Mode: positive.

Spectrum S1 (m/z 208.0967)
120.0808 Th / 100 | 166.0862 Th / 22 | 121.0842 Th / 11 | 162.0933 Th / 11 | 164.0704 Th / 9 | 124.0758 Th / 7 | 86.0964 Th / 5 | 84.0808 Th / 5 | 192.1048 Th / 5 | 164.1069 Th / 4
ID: Formula C11H13NO3, ion [M+H]+. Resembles N-acetylphenylalanine (CC(=O)NC(Cc1ccccc1)C(=O)O) but not peak for peak; possibly an isomer. Retention 140 s.
Fragment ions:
120.0808 = C8H10N+ (C3H4O3 lost)
166.0862 = C9H12NO2+ (C2H2O lost)

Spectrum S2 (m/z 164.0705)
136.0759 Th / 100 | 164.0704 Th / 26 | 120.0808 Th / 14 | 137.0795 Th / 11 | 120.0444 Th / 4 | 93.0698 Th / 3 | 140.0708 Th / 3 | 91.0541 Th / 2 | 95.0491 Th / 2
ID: Composition C9H10NO2+; not identified further. (p = 1.00). Retention 145 s.
Fragment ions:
120.0808 = C8H10N+ (CO2 lost)
136.0759 = C8H10NO+ (CO lost)
164.0704 = precursor

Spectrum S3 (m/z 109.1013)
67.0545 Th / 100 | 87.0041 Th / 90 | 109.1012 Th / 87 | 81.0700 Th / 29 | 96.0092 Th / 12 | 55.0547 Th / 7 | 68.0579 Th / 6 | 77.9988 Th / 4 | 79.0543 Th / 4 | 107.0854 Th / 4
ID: Composition C8H13+; not identified further. (p = 1.00). Retention 166 s.
Fragment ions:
55.0547 = C4H7+ (C4H6 lost)
67.0545 = C5H7+ (C3H6 lost)
81.0700 = C6H9+ (C2H4 lost)
109.1012 = precursor

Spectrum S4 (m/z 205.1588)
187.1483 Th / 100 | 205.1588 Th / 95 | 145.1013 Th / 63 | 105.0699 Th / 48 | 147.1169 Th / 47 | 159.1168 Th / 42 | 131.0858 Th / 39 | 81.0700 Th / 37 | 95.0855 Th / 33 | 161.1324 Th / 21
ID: Composition C14H21O+; not identified further. (p = 1.00). Retention 166 s.
Fragment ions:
81.0700 = C6H9+
95.0855 = C7H11+
105.0699 = C8H9+
131.0858 = C10H11+ (C4H10O lost)
145.1013 = C11H13+ (C3H8O lost)
147.1169 = C11H15+ (C3H6O lost)
159.1168 = C12H15+ (C2H6O lost)
161.1324 = C12H17+ (C2H4O lost)
187.1483 = C14H19+ (H2O lost)
205.1588 = precursor

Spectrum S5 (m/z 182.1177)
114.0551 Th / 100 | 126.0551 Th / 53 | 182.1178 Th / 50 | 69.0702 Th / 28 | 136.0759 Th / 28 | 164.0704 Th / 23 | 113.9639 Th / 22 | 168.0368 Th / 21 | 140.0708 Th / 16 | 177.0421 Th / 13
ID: Ion C10H16NO2+, likely [M+H]+ of C10H15NO2; structure open. (p = 0.90). Retention 169 s.
Fragment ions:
69.0702 = C5H9+
114.0551 = C5H8NO2+ (C5H8 lost)
126.0551 = C6H8NO2+ (C4H8 lost)
136.0759 = C8H10NO+ (C2H6O lost)
140.0708 = C7H10NO2+ (C3H6 lost)
182.1178 = precursor

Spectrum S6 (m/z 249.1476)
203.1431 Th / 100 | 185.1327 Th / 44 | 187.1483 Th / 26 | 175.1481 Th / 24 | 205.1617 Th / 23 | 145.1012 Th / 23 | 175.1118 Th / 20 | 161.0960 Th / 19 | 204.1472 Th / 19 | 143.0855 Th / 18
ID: Ion C15H21O3+, likely [M+H]+ of C15H20O3; structure open. (p = 0.77). Retention 169 s.
Fragment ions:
143.0855 = C11H11+
145.1012 = C11H13+
161.0960 = C11H13O+ (C4H8O2 lost)
175.1118 = C12H15O+ (C3H6O2 lost)
175.1481 = C13H19+ (C2H2O3 lost)
185.1327 = C14H17+ (CH2O2 + H2O lost)
187.1483 = C14H19+ (CH2O3 lost)
203.1431 = C14H19O+ (CH2O2 lost)

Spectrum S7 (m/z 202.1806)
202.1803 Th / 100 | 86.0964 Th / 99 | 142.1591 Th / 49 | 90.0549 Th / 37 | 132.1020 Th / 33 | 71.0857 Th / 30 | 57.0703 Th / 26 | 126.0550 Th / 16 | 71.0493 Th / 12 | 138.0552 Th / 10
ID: Ion C11H24NO2+, likely [M+H]+ of C11H23NO2; structure open. (p = 0.92). Retention 171 s.
Fragment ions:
57.0703 = C4H9+
71.0493 = C4H7O+
71.0857 = C5H11+
86.0964 = C5H12N+
90.0549 = C3H8NO2+
132.1020 = C6H14NO2+ (C5H10 lost)
142.1591 = C9H20N+ (C2H4O2 lost)
202.1803 = precursor

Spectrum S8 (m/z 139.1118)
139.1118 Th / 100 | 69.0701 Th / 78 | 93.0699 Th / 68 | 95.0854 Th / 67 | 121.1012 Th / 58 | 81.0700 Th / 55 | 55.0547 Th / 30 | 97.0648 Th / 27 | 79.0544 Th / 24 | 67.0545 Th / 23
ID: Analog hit: 6-[(2Z)-pent-2-en-1-yl]oxan-2-one | CCC=CCC1CCCC(=O)O1 | [M+H-H2O]+ | delta -12.0000 | -C. Ion formula C9H15O+. Treat the relationship as a lead only. Retention 173 s.
Fragment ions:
55.0547 = C4H7+ (C5H8O lost)
67.0545 = C5H7+ (C4H8O lost)
69.0701 = C5H9+ (C4H6O lost)
79.0544 = C6H7+ (C3H8O lost)
81.0700 = C6H9+ (C3H6O lost)
93.0699 = C7H9+ (C2H6O lost)
95.0854 = C7H11+ (C2H4O lost)
97.0648 = C6H9O+ (C3H6 lost)
121.1012 = C9H13+ (H2O lost)
139.1118 = precursor

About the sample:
Organism: Mus musculus
Instrument: Q Exactive
Time: age 14 weeks
Genotype: Ldlr knockout
Medium: high-fat diet
Treatment: air (control)
Material: feces
Method: RPLC positive mode Q Exactive
Health: healthy
Dataset: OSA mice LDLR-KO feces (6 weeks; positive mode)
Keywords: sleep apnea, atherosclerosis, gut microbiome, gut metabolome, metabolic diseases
